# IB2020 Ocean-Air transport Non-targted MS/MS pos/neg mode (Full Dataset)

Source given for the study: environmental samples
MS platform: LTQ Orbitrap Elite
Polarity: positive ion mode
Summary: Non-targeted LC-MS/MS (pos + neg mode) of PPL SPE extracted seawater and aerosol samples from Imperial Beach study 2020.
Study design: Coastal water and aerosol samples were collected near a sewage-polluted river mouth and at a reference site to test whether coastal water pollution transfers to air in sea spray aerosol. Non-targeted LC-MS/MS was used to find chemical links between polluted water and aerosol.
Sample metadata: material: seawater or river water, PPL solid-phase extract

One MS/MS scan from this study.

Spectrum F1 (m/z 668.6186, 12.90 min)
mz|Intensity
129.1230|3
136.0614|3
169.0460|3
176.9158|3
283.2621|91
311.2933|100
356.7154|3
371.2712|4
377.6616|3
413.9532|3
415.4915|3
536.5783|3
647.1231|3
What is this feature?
Ion formula C41H82NO5+; adduct and structure open. (p = 0.96).
Peak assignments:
311.2933: C20H39O2+
283.2621: C18H35O2+
